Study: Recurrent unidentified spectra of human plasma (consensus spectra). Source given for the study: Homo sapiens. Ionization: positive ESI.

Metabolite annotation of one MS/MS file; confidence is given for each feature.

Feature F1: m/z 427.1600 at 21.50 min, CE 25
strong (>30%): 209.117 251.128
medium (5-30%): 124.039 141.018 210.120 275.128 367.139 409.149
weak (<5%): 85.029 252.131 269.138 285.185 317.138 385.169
The ion is C20H27O10+. Estimated probability 0.98.
Peaks: 141.018 C6H5O4+; 209.117 C12H17O3+; 251.128 C14H19O4+ loss of C6H8O6; 275.128 C16H19O4+ loss of C4H8O6; 367.139 C18H23O8+ loss of C2H4O2; 409.149 C20H25O9+ loss of H2O

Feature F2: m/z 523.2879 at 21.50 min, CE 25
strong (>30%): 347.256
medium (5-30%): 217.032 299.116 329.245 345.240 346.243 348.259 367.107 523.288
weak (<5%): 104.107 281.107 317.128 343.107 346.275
Likely formula C26H44O9 ([M+Na]+, ion C26H44NaO9+). Estimated probability 0.93.
Peaks: 217.032 C6H10NaO7+; 329.245 C20H34NaO2+ loss of C6H10O7; 345.240 C20H34NaO3+ loss of C6H10O6; 347.256 C20H36NaO3+ loss of C6H8O6; 523.288 C26H44NaO9+ (precursor)

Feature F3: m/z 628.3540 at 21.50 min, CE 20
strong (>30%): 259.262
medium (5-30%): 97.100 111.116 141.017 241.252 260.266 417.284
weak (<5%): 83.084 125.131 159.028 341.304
Likely formula C28H50O14 ([M+NH4]+, ion C28H54NO14+). Estimated probability 0.93.
Peaks: 241.252 C16H33O+; 259.262 C16H35O2+; 417.284 C22H41O7+

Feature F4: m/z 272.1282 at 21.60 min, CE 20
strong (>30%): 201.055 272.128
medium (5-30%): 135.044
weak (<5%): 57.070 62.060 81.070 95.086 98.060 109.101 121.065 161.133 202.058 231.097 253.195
The ion is C16H18NO3+. Likely class: Benzodioxoles. Estimated probability 1.00.
Peaks: 57.070 C4H9+; 62.060 C2H8NO+; 81.070 C6H9+ loss of C10H9NO3; 95.086 C7H11+ loss of C9H7NO3; 98.060 C5H8NO+ loss of C11H10O2; 109.101 C8H13+ loss of C8H5NO3; 121.065 C8H9O+ loss of C8H9NO2; 135.044 C8H7O2+ loss of C8H11NO; 201.055 C12H9O3+ loss of C4H9N; 272.128 C16H18NO3+ (precursor)

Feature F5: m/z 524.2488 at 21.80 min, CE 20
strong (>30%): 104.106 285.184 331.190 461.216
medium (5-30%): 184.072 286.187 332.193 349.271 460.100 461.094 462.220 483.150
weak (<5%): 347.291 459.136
Likely formula C26H34O10 ([M+NH4]+, ion C26H38NO10+). Estimated probability 0.92.
Peaks: 184.072 C9H12O4+•; 285.184 C19H25O2+; 331.190 C20H27O4+ loss of C6H11NO6; 461.216 C25H33O8+ loss of CH5NO2

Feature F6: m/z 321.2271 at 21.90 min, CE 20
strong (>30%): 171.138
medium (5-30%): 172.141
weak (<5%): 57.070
The ion is C16H33O6+. Estimated probability 0.98.
Ranked candidates for C16H32O6 [M+H]+: 0.11 2-[2-[2-(2-hydroxyethoxy)ethoxy]ethoxy]ethyl octanoate, CCCCCCCC(=O)OCCOCCOCCOCCO; 0.04 CCCCC(CC)C(=O)OCCOCCOCCOCCO; 0.85 other
Peaks: 57.070 C4H9+; 171.138 C10H19O2+ loss of C6H14O4

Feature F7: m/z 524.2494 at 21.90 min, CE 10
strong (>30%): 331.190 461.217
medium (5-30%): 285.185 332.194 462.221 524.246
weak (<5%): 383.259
The ion is C26H38NO10+. Estimated probability 0.92.
Peaks: 285.185 C19H25O2+; 331.190 C20H27O4+ loss of C6H11NO6; 383.259 C25H35O3+ loss of CH3NO7; 461.217 C25H33O8+ loss of CH5NO2; 524.246 C26H38NO10+ (precursor)

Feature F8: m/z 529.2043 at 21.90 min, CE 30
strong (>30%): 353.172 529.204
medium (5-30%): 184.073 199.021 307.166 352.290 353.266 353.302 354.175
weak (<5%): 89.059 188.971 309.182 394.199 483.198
The ion is C26H34NaO10+. This ion alone may not settle the call. Estimated probability 0.91.
Peaks: 89.059 C4H9O2+; 199.021 C6H8NaO6+; 307.166 C19H24NaO2+; 309.182 C19H26NaO2+; 353.172 C20H26NaO4+ loss of C6H8O6; 483.198 C25H32NaO8+ loss of CH2O2; 529.204 C26H34NaO10+ (precursor)

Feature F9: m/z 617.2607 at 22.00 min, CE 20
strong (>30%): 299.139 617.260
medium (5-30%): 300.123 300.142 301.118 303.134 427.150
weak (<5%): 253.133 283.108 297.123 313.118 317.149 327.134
Likely formula C33H36N4O8 ([M+H]+, ion C33H37N4O8+). Estimated probability 0.95.
Ranked candidates for C33H36N4O8 [M+H]+: 0.06 C=CC1=C(C)C(=Cc2[nH]c(Cc3[nH]c(C=C4NC(=O)C(C)C4=CC(=O)O)c(C)c3CCC(=O)O)c(CCC(=O)O)c2C)NC1=O (in silico); 0.05 CC(=O)c1c(O)[nH]c(C=C2N=C(CC3=NC(=Cc4[nH]c(O)c(C(C)=O)c4C)C(C)=C3CCC(=O)O)C(CCC(=O)O)=C2C)c1C; 0.03 C=CC1=C(C)C(=O)NC1=Cc1[nH]c(Cc2[nH]c(C=C3NC(=O)C(CC(=O)O)=C3C)c(C)c2CCC(=O)O)c(CCC(=O)O)c1C (in silico); 0.86 other
Peaks: 299.139 C17H19N2O3+; 300.123 C17H18NO4+; 301.118 C16H17N2O4+; 303.134 C16H19N2O4+; 317.149 C17H21N2O4+; 427.150 C22H23N2O7+ loss of C11H14N2O; 617.260 C33H37N4O8+ (precursor)

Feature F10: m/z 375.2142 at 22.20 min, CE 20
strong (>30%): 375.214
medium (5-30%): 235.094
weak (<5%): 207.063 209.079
The ion is C20H32NaO5+. Estimated probability 0.98.
Peaks: 207.063 C9H12NaO4+ loss of C11H20O; 209.079 C9H14NaO4+ loss of C11H18O; 235.094 C11H16NaO4+ loss of C9H16O; 375.214 C20H32NaO5+ (precursor)

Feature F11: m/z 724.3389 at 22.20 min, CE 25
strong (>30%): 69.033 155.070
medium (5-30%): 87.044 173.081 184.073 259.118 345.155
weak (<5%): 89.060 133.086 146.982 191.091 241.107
Likely formula C32H50O17 ([M+NH4]+, ion C32H54NO17+). Estimated probability 0.95.
Ranked candidates for C32H50O17 [M+NH4]+: 0.23 CC(O)CC(=O)OC(C)CC(=O)OC(C)CC(=O)OC(C)CC(=O)OC(C)CC(=O)OC(C)CC(=O)OC(C)CC(=O)OC(C)CC(=O)O (in silico); 0.77 other
Peaks: 69.033 C4H5O+; 87.044 C4H7O2+; 155.070 C8H11O3+; 173.081 C8H13O4+; 241.107 C12H17O5+; 259.118 C12H19O6+; 345.155 C16H25O8+

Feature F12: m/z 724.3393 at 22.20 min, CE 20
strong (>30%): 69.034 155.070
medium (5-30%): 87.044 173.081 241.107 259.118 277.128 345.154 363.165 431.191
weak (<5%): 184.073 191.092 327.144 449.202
Likely formula C32H50O17 ([M+NH4]+, ion C32H54NO17+). Likely class: Carboxylic acids and derivatives. Estimated probability 0.95.
Ranked candidates for C32H50O17 [M+NH4]+: 0.22 CC(O)CC(=O)OC(C)CC(=O)OC(C)CC(=O)OC(C)CC(=O)OC(C)CC(=O)OC(C)CC(=O)OC(C)CC(=O)OC(C)CC(=O)O (in silico); 0.78 other
Peaks: 69.034 C4H5O+; 87.044 C4H7O2+; 155.070 C8H11O3+; 173.081 C8H13O4+; 241.107 C12H17O5+; 259.118 C12H19O6+; 277.128 C12H21O7+; 345.154 C16H25O8+; 363.165 C16H27O9+; 431.191 C20H31O10+

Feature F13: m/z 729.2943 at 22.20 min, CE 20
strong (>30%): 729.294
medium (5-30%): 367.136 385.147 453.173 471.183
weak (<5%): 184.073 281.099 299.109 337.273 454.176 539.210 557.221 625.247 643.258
Likely formula C32H50O17 ([M+Na]+, ion C32H50NaO17+). Likely class: Carboxylic acids and derivatives. Estimated probability 0.93.
Ranked candidates for C32H50O17 [M+Na]+: 0.23 CC(O)CC(=O)OC(C)CC(=O)OC(C)CC(=O)OC(C)CC(=O)OC(C)CC(=O)OC(C)CC(=O)OC(C)CC(=O)OC(C)CC(=O)O (in silico); 0.77 other
Peaks: 184.073 C9H12O4+•; 281.099 C12H18NaO6+; 299.109 C12H20NaO7+; 337.273 C21H37O3+; 367.136 C16H24NaO8+; 385.147 C16H26NaO9+; 453.173 C20H30NaO10+; 471.183 C20H32NaO11+; 539.210 C24H36NaO12+ loss of C8H14O5; 557.221 C24H38NaO13+ loss of C8H12O4; 625.247 C28H42NaO14+ loss of C4H8O3; 729.294 C32H50NaO17+ (precursor)

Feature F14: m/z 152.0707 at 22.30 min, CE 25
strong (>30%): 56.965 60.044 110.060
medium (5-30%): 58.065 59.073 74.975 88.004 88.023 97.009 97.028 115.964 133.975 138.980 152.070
Likely formula C8H9NO2 ([M+H]+, ion C8H10NO2+). Estimated probability 0.90.
Ranked candidates for C8H9NO2 [M+H]+: 0.44 3-Acetamidophenol, CC(=O)Nc1cccc(O)c1; 0.23 Acetaminophen, CC(=O)Nc1ccc(O)cc1; 0.33 other
Peaks: 60.044 C2H6NO+ loss of C6H4O; 97.028 C5H5O2+ loss of C3H5N; 110.060 C6H8NO+ loss of C2H2O; 152.070 C8H10NO2+ (precursor)

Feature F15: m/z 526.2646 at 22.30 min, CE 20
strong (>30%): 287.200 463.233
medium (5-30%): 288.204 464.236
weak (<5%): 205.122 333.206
Likely formula C26H36O10 ([M+NH4]+, ion C26H40NO10+). Likely class: Prenol lipids. Estimated probability 0.92.
Peaks: 287.200 C19H27O2+; 333.206 C20H29O4+ loss of C6H11NO6; 463.233 C25H35O8+ loss of CH5NO2

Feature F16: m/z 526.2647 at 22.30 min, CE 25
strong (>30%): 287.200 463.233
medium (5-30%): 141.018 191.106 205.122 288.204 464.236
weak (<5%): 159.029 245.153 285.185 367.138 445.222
Likely formula C26H36O10 ([M+NH4]+, ion C26H40NO10+). Likely class: Prenol lipids. Estimated probability 0.92.
Peaks: 141.018 C6H5O4+; 191.106 C12H15O2+; 205.122 C13H17O2+; 287.200 C19H27O2+; 463.233 C25H35O8+ loss of CH5NO2

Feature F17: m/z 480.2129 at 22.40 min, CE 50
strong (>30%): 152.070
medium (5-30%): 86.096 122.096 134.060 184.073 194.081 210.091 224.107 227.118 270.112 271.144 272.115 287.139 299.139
Likely formula C26H29N3O6 ([M+H]+, ion C26H30N3O6+). Likely class: Tetrapyrroles and derivatives. Estimated probability 0.90.
Ranked candidates for C26H29N3O6 [M+H]+: 0.15 C=CC1=C(C)C(=O)NC1=Cc1[nH]c(Cc2[nH]c(C=O)c(C)c2CCC(=O)O)c(CCC(=O)O)c1C; 0.15 C=CC1=C(C)C(=Cc2[nH]c(Cc3[nH]c(C=O)c(C)c3CCC(=O)O)c(CCC(=O)O)c2C)NC1=O; 0.70 other
Peaks: 86.096 C5H12N+; 122.096 C8H12N+; 134.060 C8H8NO+; 152.070 C8H10NO2+; 194.081 C10H12NO3+; 210.091 C14H12NO+; 224.107 C15H14NO+; 227.118 C14H15N2O+; 270.112 C16H16NO3+; 271.144 C16H19N2O2+; 272.115 C15H16N2O3+•; 287.139 C16H19N2O3+ loss of C10H11NO3; 299.139 C17H19N2O3+ loss of C9H11NO3

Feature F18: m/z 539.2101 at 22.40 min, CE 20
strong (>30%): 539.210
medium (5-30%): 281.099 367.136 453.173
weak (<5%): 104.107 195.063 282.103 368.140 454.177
The ion is C24H36NaO12+. Estimated probability 1.00.
Peaks: 195.063 C8H12NaO4+; 281.099 C12H18NaO6+; 367.136 C16H24NaO8+ loss of C8H12O4; 453.173 C20H30NaO10+ loss of C4H6O2; 539.210 C24H36NaO12+ (precursor)

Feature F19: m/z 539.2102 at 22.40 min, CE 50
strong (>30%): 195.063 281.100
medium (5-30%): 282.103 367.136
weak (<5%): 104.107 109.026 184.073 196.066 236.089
The ion is C24H36NaO12+. Estimated probability 1.00.
Peaks: 195.063 C8H12NaO4+; 281.100 C12H18NaO6+; 367.136 C16H24NaO8+ loss of C8H12O4

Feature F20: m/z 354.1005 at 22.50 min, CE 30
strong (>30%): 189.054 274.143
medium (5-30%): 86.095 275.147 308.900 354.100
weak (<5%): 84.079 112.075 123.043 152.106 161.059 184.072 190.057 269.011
Likely formula C16H19NO6S ([M+H]+, ion C16H20NO6S+). Estimated probability 0.96.
Ranked candidates for C16H19NO6S [M+H]+: 0.08 O=C(C=CC=Cc1ccc(O)c(OS(=O)(=O)O)c1)N1CCCCC1 (in silico); 0.07 O=C(C=CC=Cc1ccc(OS(=O)(=O)O)c(O)c1)N1CCCCC1 (in silico); 0.85 other
Peaks: 152.106 C9H14NO+; 189.054 C11H9O3+ loss of C5H11NO3S; 274.143 C16H20NO3+ loss of SO3; 354.100 C16H20NO6S+ (precursor)

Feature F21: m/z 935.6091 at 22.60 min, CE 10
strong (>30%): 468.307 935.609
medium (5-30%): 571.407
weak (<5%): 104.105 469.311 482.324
The ion is C44H93N2O14P2+. This ion alone may not settle the call. Estimated probability 0.93.
Peaks: 468.307 C22H47NO7P+; 571.407 C27H60N2O8P+; 935.609 C44H93N2O14P2+ (precursor)

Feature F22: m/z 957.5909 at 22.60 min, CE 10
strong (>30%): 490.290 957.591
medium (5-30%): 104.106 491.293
The ion is C44H92N2NaO14P2+. Estimated probability 0.95.
Peaks: 104.106 C5H14NO+; 490.290 C22H46NNaO7P+; 957.591 C44H92N2NaO14P2+ (precursor)

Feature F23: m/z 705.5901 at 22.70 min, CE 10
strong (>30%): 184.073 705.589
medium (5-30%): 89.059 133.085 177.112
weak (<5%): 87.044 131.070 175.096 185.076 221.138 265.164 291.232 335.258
[M+H]+ of SM 34:0;O2, C39H81N2O6P. Estimated probability 0.99.
Peaks: 131.070 C6H11O3+; 184.073 C5H15NO4P+; 291.232 C19H31O2+; 705.589 C39H82N2O6P+ (precursor)

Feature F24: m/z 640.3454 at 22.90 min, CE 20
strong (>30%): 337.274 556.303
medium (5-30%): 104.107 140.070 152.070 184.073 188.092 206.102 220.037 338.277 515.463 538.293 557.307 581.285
Likely formula C29H54NO12P ([M+H]+, ion C29H55NO12P+). Likely class: Glycerophospholipids. Estimated probability 0.95.
Ranked candidates for C29H54NO12P [M+H]+: 0.44 CCCCCC=CCC=CCCCCCCCC(=O)OCC(O)COP(=O)(O)OCCNCC1(O)OCC(O)C(O)C1O; 0.27 CCCCCC=CCC=CCCCCCCCC(=O)OC(CO)COP(=O)(O)OCCNCC1(O)OCC(O)C(O)C1O; 0.06 Hexosyl LPE 18:2, CCCCCC=CCC=CCCCCCCCC(=O)OC(CO)COP(=O)(O)OCCNC1OC(CO)C(O)C(O)C1O; 0.23 other
Peaks: 104.107 C5H14NO+; 140.070 C7H10NO2+; 152.070 C8H10NO2+; 184.073 C5H15NO4P+; 188.092 C8H14NO4+; 206.102 C8H16NO5+; 220.037 C7H11NO5P+; 337.274 C21H37O3+; 538.293 C28H45NO7P+ loss of CH10O5; 556.303 C28H47NO8P+ loss of CH8O4

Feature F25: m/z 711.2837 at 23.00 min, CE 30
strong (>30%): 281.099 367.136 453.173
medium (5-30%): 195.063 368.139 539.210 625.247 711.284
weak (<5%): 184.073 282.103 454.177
The ion is C32H48NaO16+. Estimated probability 0.99.
Peaks: 195.063 C8H12NaO4+; 281.099 C12H18NaO6+; 367.136 C16H24NaO8+; 453.173 C20H30NaO10+; 539.210 C24H36NaO12+ loss of C8H12O4; 625.247 C28H42NaO14+ loss of C4H6O2; 711.284 C32H48NaO16+ (precursor)

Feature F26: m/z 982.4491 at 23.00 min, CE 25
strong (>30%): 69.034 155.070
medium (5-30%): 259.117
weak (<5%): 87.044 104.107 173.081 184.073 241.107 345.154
Likely formula C44H68O23 ([M+NH4]+, ion C44H72NO23+). Estimated probability 0.91.
Ranked candidates for C44H68O23 [M+NH4]+: 0.19 CC(O)CC(=O)OC(C)CC(=O)OC(C)CC(=O)OC(C)CC(=O)OC(C)CC(=O)OC(C)CC(=O)OC(C)CC(=O)OC(C)CC(=O)OC(C)CC(=O)OC(C)CC(=O)OC(C)CC(=O)O (in silico); 0.81 other
Peaks: 69.034 C4H5O+; 87.044 C4H7O2+; 155.070 C8H11O3+; 241.107 C12H17O5+; 259.117 C12H19O6+

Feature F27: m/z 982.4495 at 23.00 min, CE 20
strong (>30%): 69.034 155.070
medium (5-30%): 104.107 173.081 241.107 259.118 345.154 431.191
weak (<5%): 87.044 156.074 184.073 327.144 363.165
Likely formula C44H68O23 ([M+NH4]+, ion C44H72NO23+). Estimated probability 0.92.
Ranked candidates for C44H68O23 [M+NH4]+: 0.19 CC(O)CC(=O)OC(C)CC(=O)OC(C)CC(=O)OC(C)CC(=O)OC(C)CC(=O)OC(C)CC(=O)OC(C)CC(=O)OC(C)CC(=O)OC(C)CC(=O)OC(C)CC(=O)OC(C)CC(=O)O (in silico); 0.81 other
Peaks: 69.034 C4H5O+; 155.070 C8H11O3+; 173.081 C8H13O4+; 241.107 C12H17O5+; 259.118 C12H19O6+; 345.154 C16H25O8+; 431.191 C20H31O10+

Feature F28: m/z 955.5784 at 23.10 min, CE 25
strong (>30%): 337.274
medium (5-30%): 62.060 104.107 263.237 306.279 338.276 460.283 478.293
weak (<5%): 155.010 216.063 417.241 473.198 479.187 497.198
The ion is C46H89N2O14P2+. Likely class: Glycerophospholipids. Estimated probability 0.91.
Peaks: 62.060 C2H8NO+; 104.107 C5H14NO+; 216.063 C5H15NO6P+; 263.237 C18H31O+; 306.279 C20H36NO+; 337.274 C21H37O3+; 460.283 C23H43NO6P+; 478.293 C23H45NO7P+

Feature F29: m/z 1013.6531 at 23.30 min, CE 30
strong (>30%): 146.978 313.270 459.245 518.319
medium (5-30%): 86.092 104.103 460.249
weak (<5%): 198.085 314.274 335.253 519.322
The ion is C48H100N2NaO14P2+. Likely class: Glycerophospholipids. Estimated probability 0.99.

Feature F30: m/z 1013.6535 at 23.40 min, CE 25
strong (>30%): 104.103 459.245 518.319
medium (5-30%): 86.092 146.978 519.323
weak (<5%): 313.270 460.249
The ion is C48H100N2NaO14P2+. Likely class: Glycerophospholipids. Estimated probability 0.99.
